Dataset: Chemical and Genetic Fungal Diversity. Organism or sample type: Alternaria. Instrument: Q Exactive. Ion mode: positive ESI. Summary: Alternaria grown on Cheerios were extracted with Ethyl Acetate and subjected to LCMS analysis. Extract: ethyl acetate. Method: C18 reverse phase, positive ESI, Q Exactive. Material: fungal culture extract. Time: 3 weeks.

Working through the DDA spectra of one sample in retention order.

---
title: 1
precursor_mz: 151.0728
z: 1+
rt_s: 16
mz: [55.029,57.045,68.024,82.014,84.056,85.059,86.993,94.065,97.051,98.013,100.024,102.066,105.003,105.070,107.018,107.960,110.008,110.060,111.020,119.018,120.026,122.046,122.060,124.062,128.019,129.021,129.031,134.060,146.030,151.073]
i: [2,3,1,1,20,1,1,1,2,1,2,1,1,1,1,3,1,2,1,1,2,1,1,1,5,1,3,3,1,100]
Ion formula C5H7N6+; adduct and structure open. May be an in-source fragment. Confidence 0.94.
Peak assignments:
  m/z 55.029 C2H3N2+ (C3H4N4 lost)
  m/z 57.045 C2H5N2+ (C3H2N4 lost)
  m/z 84.056 C3H6N3+ (C2HN3 lost)
  m/z 151.073 precursor

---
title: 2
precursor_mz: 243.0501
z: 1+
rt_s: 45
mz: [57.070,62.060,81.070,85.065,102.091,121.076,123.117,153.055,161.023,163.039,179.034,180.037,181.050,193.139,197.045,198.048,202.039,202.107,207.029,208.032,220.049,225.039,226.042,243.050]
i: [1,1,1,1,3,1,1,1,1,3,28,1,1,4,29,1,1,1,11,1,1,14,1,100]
Ion C10H11O7+, likely [M+H]+ of C10H10O7; structure open. Confidence 0.77.
Peak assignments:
  m/z 163.039 C9H7O3+ (CH4O4 lost)
  m/z 179.034 C9H7O4+ (CH2O2 + H2O lost)
  m/z 197.045 C9H9O5+ (CH2O2 lost)
  m/z 207.029 C10H7O5+ (2 H2O lost)
  m/z 225.039 C10H9O6+ (H2O lost)
  m/z 243.050 precursor

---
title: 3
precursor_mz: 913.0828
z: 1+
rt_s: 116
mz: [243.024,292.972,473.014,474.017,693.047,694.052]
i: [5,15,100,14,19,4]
No confident match or formula.

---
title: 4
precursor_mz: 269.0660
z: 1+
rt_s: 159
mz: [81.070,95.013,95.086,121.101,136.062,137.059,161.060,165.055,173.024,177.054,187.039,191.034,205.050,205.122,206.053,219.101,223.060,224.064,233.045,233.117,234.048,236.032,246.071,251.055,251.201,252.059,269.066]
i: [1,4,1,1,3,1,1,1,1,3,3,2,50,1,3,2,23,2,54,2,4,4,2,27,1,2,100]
Ion C12H13O7+, likely [M+H]+ of C12H12O7; structure open. Confidence 0.81.
Peak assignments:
  m/z 95.013 C5H3O2+ (C7H10O5 lost)
  m/z 177.054 C10H9O3+ (C2H4O4 lost)
  m/z 187.039 C11H7O3+ (CH6O4 lost)
  m/z 205.050 C11H9O4+ (CH2O2 + H2O lost)
  m/z 223.060 C11H11O5+ (CH2O2 lost)
  m/z 233.045 C12H9O5+ (2 H2O lost)
  m/z 251.055 C12H11O6+ (H2O lost)
  m/z 269.066 precursor

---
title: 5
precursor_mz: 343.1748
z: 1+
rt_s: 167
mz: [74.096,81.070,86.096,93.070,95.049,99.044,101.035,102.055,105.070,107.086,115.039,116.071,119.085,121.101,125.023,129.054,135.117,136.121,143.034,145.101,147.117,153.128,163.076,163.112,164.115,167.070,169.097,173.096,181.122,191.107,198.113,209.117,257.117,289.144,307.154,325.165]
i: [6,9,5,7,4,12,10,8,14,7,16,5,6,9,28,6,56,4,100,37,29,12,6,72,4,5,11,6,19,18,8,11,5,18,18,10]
Ion formula C17H27O7+; adduct and structure open. Confidence 0.99.
Peak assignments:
  m/z 81.070 C6H9+
  m/z 93.070 C7H9+
  m/z 95.049 C6H7O+
  m/z 99.044 C5H7O2+
  m/z 105.070 C8H9+
  m/z 107.086 C8H11+
  m/z 115.039 C5H7O3+
  m/z 119.085 C9H11+
  m/z 121.101 C9H13+
  m/z 125.023 C6H5O3+
  m/z 129.054 C6H9O3+
  m/z 135.117 C10H15+
  m/z 143.034 C6H7O4+
  m/z 145.101 C11H13+ (C6H14O7 lost)
  m/z 147.117 C11H15+ (C6H12O7 lost)
  m/z 153.128 C10H17O+ (C7H10O6 lost)
  m/z 163.076 C10H11O2+ (C7H16O5 lost)
  m/z 163.112 C11H15O+ (C6H12O6 lost)
  m/z 167.070 C9H11O3+ (C8H16O4 lost)
  m/z 173.096 C12H13O+ (C5H14O6 lost)
  m/z 181.122 C11H17O2+ (C6H10O5 lost)
  m/z 191.107 C12H15O2+ (C5H12O5 lost)
  m/z 209.117 C12H17O3+ (C5H10O4 lost)
  m/z 257.117 C16H17O3+ (CH10O4 lost)
  m/z 289.144 C17H21O4+ (3 H2O lost)
  m/z 307.154 C17H23O5+ (2 H2O lost)
  m/z 325.165 C17H25O6+ (H2O lost)

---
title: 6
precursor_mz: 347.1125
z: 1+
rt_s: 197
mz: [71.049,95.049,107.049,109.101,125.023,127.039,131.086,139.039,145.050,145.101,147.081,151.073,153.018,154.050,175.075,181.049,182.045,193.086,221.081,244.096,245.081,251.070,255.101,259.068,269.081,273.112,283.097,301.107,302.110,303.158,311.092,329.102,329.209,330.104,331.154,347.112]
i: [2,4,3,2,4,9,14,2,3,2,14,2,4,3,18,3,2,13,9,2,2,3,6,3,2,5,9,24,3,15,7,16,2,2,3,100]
Ion C18H19O7+, likely [M+H]+ of C18H18O7; structure open. Confidence 0.91.
Peak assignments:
  m/z 71.049 C4H7O+
  m/z 95.049 C6H7O+
  m/z 107.049 C7H7O+
  m/z 109.101 C8H13+
  m/z 125.023 C6H5O3+
  m/z 127.039 C6H7O3+
  m/z 131.086 C10H11+
  m/z 139.039 C7H7O3+
  m/z 145.050 C6H9O4+
  m/z 145.101 C11H13+
  m/z 147.081 C10H11O+
  m/z 153.018 C7H5O4+ (C11H14O3 lost)
  m/z 175.075 C11H11O2+ (C7H8O5 lost)
  m/z 181.049 C9H9O4+ (C9H10O3 lost)
  m/z 193.086 C11H13O3+ (C7H6O4 lost)
  m/z 221.081 C12H13O4+ (C6H6O3 lost)
  m/z 245.081 C14H13O4+ (C4H6O3 lost)
  m/z 251.070 C16H11O3+ (C2H8O4 lost)
  m/z 255.101 C16H15O3+ (C2H4O4 lost)
  m/z 269.081 C16H13O4+ (C2H6O3 lost)
  m/z 273.112 C16H17O4+ (C2H2O3 lost)
  m/z 283.097 C17H15O4+ (CH2O2 + H2O lost)
  m/z 301.107 C17H17O5+ (CH2O2 lost)
  m/z 311.092 C18H15O5+ (2 H2O lost)
  m/z 329.102 C18H17O6+ (H2O lost)
  m/z 347.112 precursor

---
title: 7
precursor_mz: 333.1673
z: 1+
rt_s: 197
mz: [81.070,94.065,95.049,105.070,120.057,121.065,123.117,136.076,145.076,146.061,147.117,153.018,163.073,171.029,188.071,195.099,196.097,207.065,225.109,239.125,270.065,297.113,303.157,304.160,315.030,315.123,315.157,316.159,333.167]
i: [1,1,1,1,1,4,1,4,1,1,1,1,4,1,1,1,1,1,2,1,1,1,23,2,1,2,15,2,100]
Ion formula C17H26NaO5+; adduct and structure open. This ion alone may not settle the call. Confidence 0.97.
Peak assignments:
  m/z 95.049 C6H7O+
  m/z 121.065 C8H9O+
  m/z 153.018 C7H5O4+ (C10H21NaO lost)
  m/z 163.073 C8H12NaO2+ (C9H14O3 lost)
  m/z 195.099 C9H16NaO3+ (C8H10O2 lost)
  m/z 225.109 C10H18NaO4+ (C7H8O lost)
  m/z 303.157 C16H24NaO4+ (CH2O lost)
  m/z 315.157 C17H24NaO4+ (H2O lost)
  m/z 333.167 precursor

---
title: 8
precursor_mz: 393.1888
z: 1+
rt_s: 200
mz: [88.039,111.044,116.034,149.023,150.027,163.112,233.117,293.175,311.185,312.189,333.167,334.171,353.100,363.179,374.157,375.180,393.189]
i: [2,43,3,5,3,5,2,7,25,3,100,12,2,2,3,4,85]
Ion C19H30NaO7+, likely [M+Na]+ of C19H30O7; structure open. Confidence 0.98.
Peak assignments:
  m/z 111.044 C6H7O2+
  m/z 149.023 C8H5O3+
  m/z 163.112 C11H15O+
  m/z 293.175 C17H25O4+ (C2H5NaO3 lost)
  m/z 311.185 C17H27O5+ (C2H3NaO2 lost)
  m/z 333.167 C17H26NaO5+ (C2H4O2 lost)
  m/z 393.189 precursor

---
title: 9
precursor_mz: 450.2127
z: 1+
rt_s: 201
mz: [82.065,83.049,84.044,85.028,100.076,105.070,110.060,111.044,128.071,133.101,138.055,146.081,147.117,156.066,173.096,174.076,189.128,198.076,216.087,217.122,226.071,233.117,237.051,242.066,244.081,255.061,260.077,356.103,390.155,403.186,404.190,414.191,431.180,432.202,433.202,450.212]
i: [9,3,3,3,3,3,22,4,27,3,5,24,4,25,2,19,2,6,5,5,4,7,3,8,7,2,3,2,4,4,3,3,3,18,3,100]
Ion formula C23H32NO8+; adduct and structure open. Confidence 0.97.
Peak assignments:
  m/z 82.065 C5H8N+
  m/z 83.049 C5H7O+
  m/z 84.044 C4H6NO+
  m/z 85.028 C4H5O2+
  m/z 100.076 C5H10NO+
  m/z 105.070 C8H9+
  m/z 110.060 C6H8NO+
  m/z 111.044 C6H7O2+
  m/z 128.071 C6H10NO2+
  m/z 133.101 C10H13+
  m/z 138.055 C7H8NO2+
  m/z 146.081 C6H12NO3+
  m/z 147.117 C11H15+
  m/z 156.066 C7H10NO3+
  m/z 173.096 C12H13O+
  m/z 174.076 C7H12NO4+
  m/z 189.128 C13H17O+
  m/z 198.076 C9H12NO4+
  m/z 216.087 C9H14NO5+
  m/z 217.122 C14H17O2+
  m/z 226.071 C10H12NO5+
  m/z 233.117 C14H17O3+
  m/z 242.066 C10H12NO6+
  m/z 244.081 C10H14NO6+
  m/z 260.077 C10H14NO7+ (C13H18O lost)
  m/z 390.155 C20H24NO7+ (C3H8O lost)
  m/z 414.191 C23H28NO6+ (2 H2O lost)
  m/z 432.202 C23H30NO7+ (H2O lost)
  m/z 450.212 precursor

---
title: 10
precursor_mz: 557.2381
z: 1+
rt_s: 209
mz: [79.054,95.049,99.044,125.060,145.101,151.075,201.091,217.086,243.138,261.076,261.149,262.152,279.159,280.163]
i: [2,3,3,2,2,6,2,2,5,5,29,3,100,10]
Ion formula C30H37O10+; adduct and structure open. Confidence 0.95.
Peak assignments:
  m/z 151.075 C9H11O2+
  m/z 243.138 C16H19O2+
  m/z 261.076 C14H13O5+
  m/z 261.149 C16H21O3+
  m/z 279.159 C16H23O4+

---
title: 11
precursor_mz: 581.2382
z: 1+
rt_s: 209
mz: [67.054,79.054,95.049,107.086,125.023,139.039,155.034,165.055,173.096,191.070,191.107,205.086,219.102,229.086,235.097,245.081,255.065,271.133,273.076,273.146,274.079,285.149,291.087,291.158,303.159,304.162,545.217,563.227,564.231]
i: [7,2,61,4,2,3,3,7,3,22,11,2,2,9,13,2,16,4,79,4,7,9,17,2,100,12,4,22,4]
Ion formula C32H37O10+; adduct and structure open. Confidence 0.97.
Peak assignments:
  m/z 67.054 C5H7+
  m/z 95.049 C6H7O+
  m/z 165.055 C9H9O3+
  m/z 191.070 C11H11O3+
  m/z 191.107 C12H15O2+
  m/z 229.086 C14H13O3+
  m/z 235.097 C13H15O4+
  m/z 255.065 C15H11O4+
  m/z 273.076 C15H13O5+
  m/z 285.149 C18H21O3+
  m/z 291.087 C15H15O6+
  m/z 303.159 C18H23O4+
  m/z 545.217 C32H33O8+ (2 H2O lost)
  m/z 563.227 C32H35O9+ (H2O lost)

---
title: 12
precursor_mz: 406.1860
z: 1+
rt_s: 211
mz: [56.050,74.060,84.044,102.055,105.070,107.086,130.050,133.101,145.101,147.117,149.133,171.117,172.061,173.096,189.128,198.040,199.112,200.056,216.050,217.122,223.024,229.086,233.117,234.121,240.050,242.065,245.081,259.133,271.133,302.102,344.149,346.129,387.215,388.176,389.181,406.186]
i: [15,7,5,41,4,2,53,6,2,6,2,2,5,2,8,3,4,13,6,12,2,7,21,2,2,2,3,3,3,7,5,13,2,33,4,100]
Ion C21H28NO7+, likely [M+H]+ of C21H27NO7; structure open. Confidence 0.96.
Peak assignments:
  m/z 56.050 C3H6N+
  m/z 74.060 C3H8NO+
  m/z 84.044 C4H6NO+
  m/z 102.055 C4H8NO2+
  m/z 105.070 C8H9+
  m/z 130.050 C5H8NO3+
  m/z 133.101 C10H13+
  m/z 147.117 C11H15+
  m/z 171.117 C13H15+
  m/z 172.061 C7H10NO4+
  m/z 189.128 C13H17O+
  m/z 198.040 C8H8NO5+
  m/z 199.112 C14H15O+
  m/z 200.056 C8H10NO5+
  m/z 216.050 C8H10NO6+ (C13H18O lost)
  m/z 217.122 C14H17O2+ (C7H11NO5 lost)
  m/z 223.024 C10H7O6+ (C11H21NO lost)
  m/z 229.086 C14H13O3+ (C7H15NO4 lost)
  m/z 233.117 C14H17O3+ (C7H11NO4 lost)
  m/z 240.050 C10H10NO6+ (C11H18O lost)
  m/z 242.065 C10H12NO6+ (C11H16O lost)
  m/z 245.081 C14H13O4+ (C7H15NO3 lost)
  m/z 259.133 C16H19O3+ (C5H9NO4 lost)
  m/z 271.133 C17H19O3+ (C4H9NO4 lost)
  m/z 302.102 C16H16NO5+ (C5H12O2 lost)
  m/z 344.149 C19H22NO5+ (C2H6O2 lost)
  m/z 346.129 C18H20NO6+ (C3H8O lost)
  m/z 388.176 C21H26NO6+ (H2O lost)
  m/z 406.186 precursor

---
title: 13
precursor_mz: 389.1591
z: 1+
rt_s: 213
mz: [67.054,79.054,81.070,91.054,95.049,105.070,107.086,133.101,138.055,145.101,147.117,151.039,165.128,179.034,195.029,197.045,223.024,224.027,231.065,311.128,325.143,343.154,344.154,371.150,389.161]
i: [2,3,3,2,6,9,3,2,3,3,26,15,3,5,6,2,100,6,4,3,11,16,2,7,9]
Ion C21H25O7+, likely [M+H]+ of C21H24O7; structure open. Confidence 0.87.
Peak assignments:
  m/z 95.049 C6H7O+
  m/z 105.070 C8H9+
  m/z 147.117 C11H15+
  m/z 151.039 C8H7O3+
  m/z 179.034 C9H7O4+
  m/z 195.029 C9H7O5+ (C12H18O2 lost)
  m/z 223.024 C10H7O6+ (C11H18O lost)
  m/z 231.065 C13H11O4+ (C8H14O3 lost)
  m/z 325.143 C20H21O4+ (CH2O2 + H2O lost)
  m/z 343.154 C20H23O5+ (CH2O2 lost)
  m/z 371.150 C21H23O6+ (H2O lost)
  m/z 389.161 precursor

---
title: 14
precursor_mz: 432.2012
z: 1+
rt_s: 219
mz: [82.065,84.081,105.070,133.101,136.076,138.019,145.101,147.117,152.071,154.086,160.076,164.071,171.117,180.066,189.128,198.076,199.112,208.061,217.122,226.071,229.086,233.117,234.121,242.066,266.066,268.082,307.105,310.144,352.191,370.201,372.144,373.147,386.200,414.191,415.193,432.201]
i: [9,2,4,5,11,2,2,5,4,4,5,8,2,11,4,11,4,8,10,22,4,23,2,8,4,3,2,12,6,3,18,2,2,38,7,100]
Ion formula C23H30NO7+; adduct and structure open. Confidence 0.99.
Peak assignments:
  m/z 82.065 C5H8N+
  m/z 84.081 C5H10N+
  m/z 105.070 C8H9+
  m/z 133.101 C10H13+
  m/z 136.076 C8H10NO+
  m/z 138.019 C6H4NO3+
  m/z 145.101 C11H13+
  m/z 147.117 C11H15+
  m/z 152.071 C8H10NO2+
  m/z 154.086 C8H12NO2+
  m/z 160.076 C10H10NO+
  m/z 164.071 C9H10NO2+
  m/z 171.117 C13H15+
  m/z 180.066 C9H10NO3+
  m/z 189.128 C13H17O+
  m/z 198.076 C9H12NO4+
  m/z 199.112 C14H15O+
  m/z 208.061 C10H10NO4+
  m/z 217.122 C14H17O2+
  m/z 226.071 C10H12NO5+
  m/z 229.086 C14H13O3+
  m/z 233.117 C14H17O3+ (C9H13NO4 lost)
  m/z 242.066 C10H12NO6+ (C13H18O lost)
  m/z 266.066 C12H12NO6+ (C11H18O lost)
  m/z 268.082 C12H14NO6+ (C11H16O lost)
  m/z 310.144 C19H20NO3+ (C4H10O4 lost)
  m/z 352.191 C22H26NO3+ (CH4O4 lost)
  m/z 370.201 C22H28NO4+ (CH2O3 lost)
  m/z 372.144 C20H22NO6+ (C3H8O lost)
  m/z 414.191 C23H28NO6+ (H2O lost)
  m/z 432.201 precursor

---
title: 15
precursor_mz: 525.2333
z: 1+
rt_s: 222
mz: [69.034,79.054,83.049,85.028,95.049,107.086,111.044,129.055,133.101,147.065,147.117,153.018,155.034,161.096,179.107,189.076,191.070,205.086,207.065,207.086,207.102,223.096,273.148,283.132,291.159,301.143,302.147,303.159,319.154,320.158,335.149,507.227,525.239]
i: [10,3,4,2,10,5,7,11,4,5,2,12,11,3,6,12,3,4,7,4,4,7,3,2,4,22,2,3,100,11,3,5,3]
Ion formula C26H37O11+; adduct and structure open. Confidence 0.95.
Peak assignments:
  m/z 69.034 C4H5O+
  m/z 83.049 C5H7O+
  m/z 95.049 C6H7O+
  m/z 107.086 C8H11+
  m/z 111.044 C6H7O2+
  m/z 129.055 C6H9O3+
  m/z 133.101 C10H13+
  m/z 147.065 C6H11O4+
  m/z 153.018 C7H5O4+
  m/z 155.034 C7H7O4+
  m/z 179.107 C11H15O2+
  m/z 189.076 C8H13O5+
  m/z 205.086 C12H13O3+
  m/z 207.065 C11H11O4+
  m/z 207.102 C12H15O3+
  m/z 223.096 C12H15O4+
  m/z 301.143 C18H21O4+
  m/z 319.154 C18H23O5+
  m/z 525.239 precursor

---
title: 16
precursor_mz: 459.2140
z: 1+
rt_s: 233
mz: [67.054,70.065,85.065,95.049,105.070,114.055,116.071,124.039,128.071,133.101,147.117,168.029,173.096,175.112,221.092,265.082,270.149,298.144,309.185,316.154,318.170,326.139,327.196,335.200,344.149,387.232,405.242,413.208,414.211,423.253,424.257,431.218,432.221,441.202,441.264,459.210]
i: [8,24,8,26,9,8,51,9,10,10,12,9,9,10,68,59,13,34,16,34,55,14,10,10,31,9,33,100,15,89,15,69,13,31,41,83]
Ion formula C24H31N2O7+; adduct and structure open. Class: Carboxylic acids and derivatives. Confidence 0.95.
Peak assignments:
  m/z 67.054 C5H7+
  m/z 70.065 C4H8N+
  m/z 85.065 C5H9O+
  m/z 95.049 C6H7O+
  m/z 105.070 C8H9+
  m/z 114.055 C5H8NO2+
  m/z 116.071 C5H10NO2+
  m/z 124.039 C6H6NO2+
  m/z 128.071 C6H10NO2+
  m/z 133.101 C10H13+
  m/z 147.117 C11H15+
  m/z 168.029 C7H6NO4+
  m/z 173.096 C12H13O+
  m/z 175.112 C12H15O+
  m/z 221.092 C11H13N2O3+
  m/z 265.082 C12H13N2O5+ (C12H18O2 lost)
  m/z 270.149 C17H20NO2+ (C7H11NO5 lost)
  m/z 298.144 C18H20NO3+ (C6H11NO4 lost)
  m/z 309.185 C21H25O2+ (C3H6N2O5 lost)
  m/z 316.154 C18H22NO4+ (C6H9NO3 lost)
  m/z 318.170 C18H24NO4+ (C6H7NO3 lost)
  m/z 326.139 C19H20NO4+ (C5H11NO3 lost)
  m/z 327.196 C21H27O3+ (C3H4N2O4 lost)
  m/z 335.200 C23H27O2+ (CH4N2O5 lost)
  m/z 344.149 C19H22NO5+ (C5H9NO2 lost)
  m/z 413.208 C23H29N2O5+ (CH2O2 lost)
  m/z 431.218 C23H31N2O6+ (CO lost)
  m/z 441.202 C24H29N2O6+ (H2O lost)
  m/z 459.210 precursor

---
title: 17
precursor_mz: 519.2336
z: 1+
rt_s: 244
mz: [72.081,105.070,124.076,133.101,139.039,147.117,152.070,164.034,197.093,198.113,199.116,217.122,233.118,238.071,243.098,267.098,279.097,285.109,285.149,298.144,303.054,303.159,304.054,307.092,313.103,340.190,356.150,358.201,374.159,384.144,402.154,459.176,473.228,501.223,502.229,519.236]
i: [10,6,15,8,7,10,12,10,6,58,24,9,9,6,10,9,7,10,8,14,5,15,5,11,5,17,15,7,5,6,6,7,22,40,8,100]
Ion C26H35N2O9+, likely [M+H]+ of C26H34N2O9; structure open. Confidence 0.93.
Peak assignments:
  m/z 72.081 C4H10N+
  m/z 105.070 C8H9+
  m/z 124.076 C7H10NO+
  m/z 133.101 C10H13+
  m/z 139.039 C7H7O3+
  m/z 147.117 C11H15+
  m/z 152.070 C8H10NO2+
  m/z 164.034 C8H6NO3+
  m/z 197.093 C9H13N2O3+
  m/z 198.113 C10H16NO3+
  m/z 217.122 C14H17O2+
  m/z 233.118 C14H17O3+
  m/z 238.071 C11H12NO5+
  m/z 243.098 C10H15N2O5+
  m/z 267.098 C12H15N2O5+
  m/z 279.097 C13H15N2O5+
  m/z 285.109 C12H17N2O6+
  m/z 285.149 C18H21O3+
  m/z 298.144 C18H20NO3+
  m/z 303.159 C18H23O4+
  m/z 307.092 C14H15N2O6+
  m/z 313.103 C13H17N2O7+
  m/z 340.190 C21H26NO3+ (C5H9NO6 lost)
  m/z 356.150 C20H22NO5+ (C6H13NO4 lost)
  m/z 358.201 C21H28NO4+ (C5H7NO5 lost)
  m/z 374.159 C20H24NO6+ (C6H11NO3 lost)
  m/z 384.144 C21H22NO6+ (C5H13NO3 lost)
  m/z 402.154 C21H24NO7+ (C5H11NO2 lost)
  m/z 459.176 C23H27N2O8+ (C3H8O lost)
  m/z 473.228 C25H33N2O7+ (CH2O2 lost)
  m/z 501.223 C26H33N2O8+ (H2O lost)
  m/z 519.236 precursor

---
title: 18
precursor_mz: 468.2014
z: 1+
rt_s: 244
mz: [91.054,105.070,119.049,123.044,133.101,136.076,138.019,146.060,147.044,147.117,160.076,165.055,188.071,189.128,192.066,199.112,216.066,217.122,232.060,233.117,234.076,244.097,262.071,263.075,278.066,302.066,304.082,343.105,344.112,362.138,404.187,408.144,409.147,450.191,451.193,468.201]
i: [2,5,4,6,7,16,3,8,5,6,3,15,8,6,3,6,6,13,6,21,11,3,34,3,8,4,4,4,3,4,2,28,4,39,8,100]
Ion formula C26H30NO7+; adduct and structure open. Confidence 0.91.
Peak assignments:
  m/z 91.054 C7H7+
  m/z 105.070 C8H9+
  m/z 119.049 C8H7O+
  m/z 123.044 C7H7O2+
  m/z 133.101 C10H13+
  m/z 136.076 C8H10NO+
  m/z 138.019 C6H4NO3+
  m/z 146.060 C9H8NO+
  m/z 147.044 C9H7O2+
  m/z 147.117 C11H15+
  m/z 160.076 C10H10NO+
  m/z 165.055 C9H9O3+
  m/z 188.071 C11H10NO2+
  m/z 189.128 C13H17O+
  m/z 192.066 C10H10NO3+
  m/z 199.112 C14H15O+
  m/z 216.066 C12H10NO3+
  m/z 217.122 C14H17O2+
  m/z 232.060 C12H10NO4+
  m/z 233.117 C14H17O3+
  m/z 234.076 C12H12NO4+
  m/z 244.097 C14H14NO3+
  m/z 262.071 C13H12NO5+
  m/z 278.066 C13H12NO6+ (C13H18O lost)
  m/z 302.066 C15H12NO6+ (C11H18O lost)
  m/z 304.082 C15H14NO6+ (C11H16O lost)
  m/z 362.138 C22H20NO4+ (C4H10O3 lost)
  m/z 404.187 C25H26NO4+ (CH2O2 + H2O lost)
  m/z 408.144 C23H22NO6+ (C3H8O lost)
  m/z 450.191 C26H28NO6+ (H2O lost)
  m/z 468.201 precursor
